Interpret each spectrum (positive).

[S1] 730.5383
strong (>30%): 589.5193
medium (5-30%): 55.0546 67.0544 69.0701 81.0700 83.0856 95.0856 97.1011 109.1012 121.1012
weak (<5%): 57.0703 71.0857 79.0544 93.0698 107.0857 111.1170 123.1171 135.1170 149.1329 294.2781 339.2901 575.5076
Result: Main product ions: 589.5193 C38H69O4+, 95.0856 C7H11+, 81.0700 C6H9+. phosphatidylethanolamine; PE 35:2; C40H76NO8P; [M+H]+. RT = 2.6 min

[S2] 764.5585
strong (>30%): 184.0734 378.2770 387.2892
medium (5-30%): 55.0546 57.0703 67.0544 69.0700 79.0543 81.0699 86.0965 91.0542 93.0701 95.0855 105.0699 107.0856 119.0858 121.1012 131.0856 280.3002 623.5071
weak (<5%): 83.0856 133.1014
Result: Peaks explained: 387.2892 C25H39O3+, 378.2770 C19H41NO4P+, 184.0734 C5H15NO4P+, 95.0855 C7H11+, 81.0699 C6H9+, 67.0544 C5H7+. [M+H]+ of PC O-36:6, C44H78NO7P (rule-based lipid annotation). RT = 2.6 min

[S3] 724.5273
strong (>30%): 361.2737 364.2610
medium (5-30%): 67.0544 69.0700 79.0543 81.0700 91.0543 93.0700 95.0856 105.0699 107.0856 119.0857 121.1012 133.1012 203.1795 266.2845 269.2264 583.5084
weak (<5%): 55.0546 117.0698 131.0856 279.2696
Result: Fragment formulas: 364.2610 C18H39NO4P+, 361.2737 C23H37O3+, 266.2845 C18H36N+, 95.0856 C7H11+, 81.0700 C6H9+, 67.0544 C5H7+. [M+H]+ of PE O-36:5, C41H74NO7P. Estimated probability 0.98. RT = 2.6 min

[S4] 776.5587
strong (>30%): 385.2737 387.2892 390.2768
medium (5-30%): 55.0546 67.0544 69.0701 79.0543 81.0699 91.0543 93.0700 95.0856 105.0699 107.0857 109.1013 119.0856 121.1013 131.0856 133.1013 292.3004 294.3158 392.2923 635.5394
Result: Ion C45H79NO7P+, likely [M+H]+ of C45H78NO7P; structure open. Estimated probability 0.98. RT = 2.6 min

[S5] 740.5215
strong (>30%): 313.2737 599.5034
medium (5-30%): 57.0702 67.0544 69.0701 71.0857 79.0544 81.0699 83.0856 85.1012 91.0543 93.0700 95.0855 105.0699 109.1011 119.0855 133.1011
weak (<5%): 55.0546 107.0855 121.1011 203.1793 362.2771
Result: Fragments: 599.5034 C39H67O4+, 313.2737 C19H37O3+, 57.0702 C4H9+. [M+H]+ of PE 36:4, C41H74NO8P (rule-based lipid annotation). Sum composition; the individual chains are not resolved. RT = 2.5 min

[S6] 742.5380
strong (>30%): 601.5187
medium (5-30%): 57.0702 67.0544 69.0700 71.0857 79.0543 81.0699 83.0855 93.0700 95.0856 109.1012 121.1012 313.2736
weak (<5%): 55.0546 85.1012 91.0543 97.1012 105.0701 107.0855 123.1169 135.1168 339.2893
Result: Level 3: PE 36:3 | C41H76NO8P | [M+H]+. Sum composition; the individual chains are not resolved. RT = 2.6 min

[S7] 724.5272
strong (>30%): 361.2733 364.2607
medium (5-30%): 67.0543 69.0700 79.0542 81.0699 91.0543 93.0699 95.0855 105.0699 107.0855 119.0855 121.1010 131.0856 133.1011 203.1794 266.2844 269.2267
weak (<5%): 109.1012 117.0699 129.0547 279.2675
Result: The ion is C41H75NO7P+. Estimated probability 1.00. RT = 2.5 min

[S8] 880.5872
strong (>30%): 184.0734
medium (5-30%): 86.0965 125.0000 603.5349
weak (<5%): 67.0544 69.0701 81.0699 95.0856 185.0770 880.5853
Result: Assigned ions: 603.5349 C39H71O4+, 184.0734 C5H15NO4P+, 86.0965 C5H12N+. PC 44:11, C52H82NO8P, [M+H]+; phosphatidylcholine by its class-specific fragments. RT = 2.6 min

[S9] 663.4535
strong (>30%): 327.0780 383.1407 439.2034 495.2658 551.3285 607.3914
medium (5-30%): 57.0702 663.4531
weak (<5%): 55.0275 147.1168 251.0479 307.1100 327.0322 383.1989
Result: Assigned ions: 607.3914 C38H56O4P+, 551.3285 C34H48O4P+, 439.2034 C26H32O4P+. The ion is C42H64O4P+. Estimated probability 0.99. RT = 2.5 min

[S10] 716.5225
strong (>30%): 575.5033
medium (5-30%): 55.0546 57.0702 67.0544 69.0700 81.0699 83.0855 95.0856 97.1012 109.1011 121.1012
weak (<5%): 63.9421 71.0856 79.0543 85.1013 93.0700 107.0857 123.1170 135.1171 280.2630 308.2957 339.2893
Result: Assigned ions: 575.5033 C37H67O4+, 95.0856 C7H11+, 81.0699 C6H9+. Fragments are those of a phosphatidylethanolamine. Mass fits PE 34:2, C39H74NO8P, as [M+H]+. Sum composition; the individual chains are not resolved. RT = 2.6 min

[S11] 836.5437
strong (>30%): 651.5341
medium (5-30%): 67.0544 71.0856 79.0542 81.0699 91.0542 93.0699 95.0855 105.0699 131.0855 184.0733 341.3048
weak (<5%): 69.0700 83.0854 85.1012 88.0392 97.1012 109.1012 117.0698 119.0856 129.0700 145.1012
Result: PS 40:6, C46H78NO10P, [M+H]+; phosphatidylserine by its class-specific fragments. Sum composition; the individual chains are not resolved. RT = 2.6 min

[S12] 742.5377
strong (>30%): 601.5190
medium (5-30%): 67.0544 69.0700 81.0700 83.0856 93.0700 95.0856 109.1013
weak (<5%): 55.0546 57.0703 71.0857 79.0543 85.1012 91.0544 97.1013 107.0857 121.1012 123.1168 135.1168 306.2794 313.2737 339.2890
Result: [M+H]+ of PE 36:3, C41H76NO8P (rule-based lipid annotation). Only the total of carbons and double bonds is known. RT = 2.5 min

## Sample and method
Mass spectrometer: Q Exactive HF
Preparation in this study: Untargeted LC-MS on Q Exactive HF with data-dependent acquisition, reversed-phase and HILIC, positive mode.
Sample: method: HILIC, positive mode, DDA; run type: pooled QC
Study: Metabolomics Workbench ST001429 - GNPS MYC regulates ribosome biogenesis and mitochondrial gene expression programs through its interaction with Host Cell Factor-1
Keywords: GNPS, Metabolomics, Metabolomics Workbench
